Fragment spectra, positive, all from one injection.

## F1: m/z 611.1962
large [> 50 %]: 303.0854 [C16H15O6+] | medium [10–50 %]: 465.1386 [C22H25O11+],304.0885,153.0169 [C7H5O4+],129.0535 [C6H9O3+],147.0641 [C6H11O4+] | small [≤ 10 %]: 85.0271 [C4H5O2+],177.0534 [C10H9O3+],449.1432 [C22H25O10+],431.1318 [C22H23O9+],345.0956 [C18H17O7+],466.1393,413.1236 [C22H21O8+]
Best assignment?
Putatively Hesperidin (C28H34O15, [M+H]+): Oc1cc(C2CC(=O)c3c(O)cc(OC4OC(COC5OC(C)C(O)C(O)C5O)C(O)C(O)C4O)cc3O2)ccc1OC Ambiguous: 7-[(2-O-alpha-L-Rhamnopyranosyl-beta-D-glucopyranosyl)oxy]-4',5-dihydroxy-3'-methoxyflavanone (COc1cc(C2CC(=O)c3c(O)cc(OC4OC(CO)C(O)C(O)C4OC4OC(C)C(O)C(O)C4O)cc3O2)ccc1O) fits too. RT 2.8 min.

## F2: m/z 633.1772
large [> 50 %]: 633.1784 | medium [10–50 %]: 476.1138,303.0850,630.1765,153.0165,377.0497 | small [≤ 10 %]: 630.6729,631.1713,359.0455 [C10H15O14+],331.1018,177.0514 [C8H10NaO3+],477.1161,395.0779,503.0887,304.0893,326.0061,401.0892,341.0340
What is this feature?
Hesperidin, COc1ccc(C2CC(=O)c3c(O)cc(OC4OC(COC5OC(C)C(O)C(O)C5O)C(O)C(O)C4O)cc3O2)cc1O or a close isomer (C28H34O15, [M+Na]+). RT 2.8 min.
Possible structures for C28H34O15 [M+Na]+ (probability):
  Hesperidin, COc1ccc(C2CC(=O)c3c(O)cc(OC4OC(COC5OC(C)C(O)C(O)C5O)C(O)C(O)C4O)cc3O2)cc1O (0.36)
  Clematin, COc1cc(C2CC(=O)c3c(O)cc(OC4OC(COC5OC(C)C(O)C(O)C5O)C(O)C(O)C4O)cc3O2)ccc1O (0.11)
  Neohesperidin, COc1ccc(C2CC(=O)c3c(O)cc(OC4OC(CO)C(O)C(O)C4OC4OC(C)C(O)C(O)C4O)cc3O2)cc1O (0.07)
  COc1cc(C2CC(=O)c3c(O)cc(OC4OC(CO)C(O)C(O)C4OC4OC(C)C(O)C(O)C4O)cc3O2)ccc1O (0.05)
  COc1ccc(C2CC(=O)c3c(O)cc(OC4OC(C(O)C5OC(C)C(O)C(O)C5O)C(O)C(O)C4O)cc3O2)cc1O (0.03)
  something else (0.38)

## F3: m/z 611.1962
large [> 50 %]: 303.0847 [C16H15O6+] | medium [10–50 %]: 304.0895,465.1371 [C22H25O11+],449.1429 [C22H25O10+],129.0526,85.0270 [C4H5O2+] | small [≤ 10 %]: 147.0637 [C6H11O4+],153.0161,177.0537 [C10H9O3+],431.1320 [C22H23O9+],413.1223 [C22H21O8+],345.0958 [C18H17O7+],466.1393,195.0271 [C9H7O5+]
What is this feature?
[M+H]+ of Hesperidin (C28H34O15); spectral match. OC1C(O)C(C)OC(OCC2OC(Oc3cc(O)c4c(c3)OC(c3ccc(OC)c(O)c3)CC4=O)C(O)C(O)C2O)C1O The spectrum does not separate it from Neohesperidin (COc1ccc(C2CC(=O)c3c(O)cc(OC4OC(CO)C(O)C(O)C4OC4OC(C)C(O)C(O)C4O)cc3O2)cc1O). RT 2.8 min.

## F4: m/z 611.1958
large [> 50 %]: 303.0845 [C16H15O6+],301.0685 [C16H13O6+] | medium [10–50 %]: 463.1227,465.1371 [C22H25O11+],449.1435 [C22H25O10+],129.0539 [C6H9O3+],609.1839,304.0880,153.0163,286.0474,85.0273 [C4H5O2+] | small [≤ 10 %]: 464.1243,302.0735,147.0623,258.0494,431.1335 [C22H23O9+],413.1229 [C22H21O8+],611.1921 [C28H35O15+ (precursor)]
What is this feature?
Tentative: Hesperidin (C28H34O15, [M+H]+), COc1ccc(C2CC(=O)c3c(O)cc(OC4OC(COC5OC(C)C(O)C(O)C5O)C(O)C(O)C4O)cc3O2)cc1O, or a close isomer. The isomer Neohesperidin (COc1ccc(C2CC(=O)c3c(O)cc(OC4OC(CO)C(O)C(O)C4OC4OC(C)C(O)C(O)C4O)cc3O2)cc1O) fits about as well. RT 2.8 min.

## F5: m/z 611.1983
large [> 50 %]: 301.0698 [C16H13O6+],463.1212 [C22H23O11+],303.0832 [C16H15O6+] | medium [10–50 %]: 286.0340,464.1271,258.0521,302.0694,195.0302,345.0809 [C14H17O10+],470.9242,99.0436 [C5H7O2+],407.1189 [C16H23O12+],85.0252,241.1011 [C19H13+],232.9725,519.0449,449.1412 [C22H25O10+] | small [≤ 10 %]: 395.0087 [C12H11O15+]
Annotation?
Ion C28H35O15+, likely [M+H]+ of C28H34O15; structure open. RT 2.9 min.
Possible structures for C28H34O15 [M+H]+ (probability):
  Hesperidin, COc1ccc(C2CC(=O)c3c(O)cc(OC4OC(COC5OC(C)C(O)C(O)C5O)C(O)C(O)C4O)cc3O2)cc1O (0.20)
  COc1cc(C2Oc3cc(O)cc(OC4OC(CO)C(O)C(O)C4O)c3C=C2OC2OC(C)C(O)C(O)C2O)ccc1O (0.07)
  Neohesperidin, COc1ccc(C2CC(=O)c3c(O)cc(OC4OC(CO)C(O)C(O)C4OC4OC(C)C(O)C(O)C4O)cc3O2)cc1O (0.04)
  something else (0.69)

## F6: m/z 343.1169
large [> 50 %]: 343.1168 [C19H19O6+ (precursor)] | medium [10–50 %]: 313.0706 [C17H13O6+ (C2H6 lost)],328.0934,285.0748 [C16H13O5+ (C3H6O lost)] | small [≤ 10 %]: 314.0775,135.0469,184.0198,104.9909,303.0641,329.0675,175.1117 [C12H15O+],315.0475,301.9073,311.0899 [C18H15O5+ (CH4O lost)],328.6886,121.0709,99.9813,281.9630
What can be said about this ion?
Ion C19H19O6+, likely [M+H]+ of C19H18O6; structure open. RT 4.9 min.

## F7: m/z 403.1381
large [> 50 %]: 403.1382 [C21H23O8+ (precursor)] | medium [10–50 %]: 373.0935 [C19H17O8+ (C2H6 lost)],388.1174,374.0939 | small [≤ 10 %]: 384.4131,304.8709,227.1143,364.4416,374.2368,301.0707 [C16H13O6+],325.0698 [C18H13O6+ (C3H10O2 lost)],331.1602,364.0140,168.9881,259.0614 [C14H11O5+],343.0879,353.0174,183.0267 [C8H7O5+]
Which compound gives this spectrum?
Ion C21H23O8+, likely [M+H]+ of C21H22O8; structure open. RT 5.2 min.
Possible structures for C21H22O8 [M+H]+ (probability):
  Nobiletin, COc1ccc(-c2cc(=O)c3c(OC)c(OC)c(OC)c(OC)c3o2)cc1OC (0.16)
  COc1ccc(OC)c(-c2cc(=O)c3c(OC)c(OC)c(OC)c(OC)c3o2)c1 (0.10)
  Hexamethylquercetagetin, COc1ccc(-c2oc3cc(OC)c(OC)c(OC)c3c(=O)c2OC)cc1OC (0.09)
  something else (0.65)

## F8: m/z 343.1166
large [> 50 %]: 343.1156 [C19H19O6+ (precursor)] | medium [10–50 %]: 313.0678 [C17H13O6+ (C2H6 lost)],327.0845 [C18H15O6+ (CH4 lost)] | small [≤ 10 %]: 299.0900 [C17H15O5+ (C2H4O lost)],314.0732,297.0752 [C17H13O5+ (C2H6O lost)],309.0749 [C18H13O5+ (CH6O lost)],311.0593,328.0789,254.0901,199.0311,310.0860,184.0252,285.0812,258.0780,125.0214,150.0276,319.8507
What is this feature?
Ion C19H19O6+, likely [M+H]+ of C19H18O6; structure open. RT 5.3 min.

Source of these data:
Organism or sample type: Citrus sinensis
Instrument: maXis 4G
Preparation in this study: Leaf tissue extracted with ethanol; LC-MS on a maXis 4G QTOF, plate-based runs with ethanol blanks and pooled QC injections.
Extract: ethanol
Material: leaf
Strain: Valencia orange
Study: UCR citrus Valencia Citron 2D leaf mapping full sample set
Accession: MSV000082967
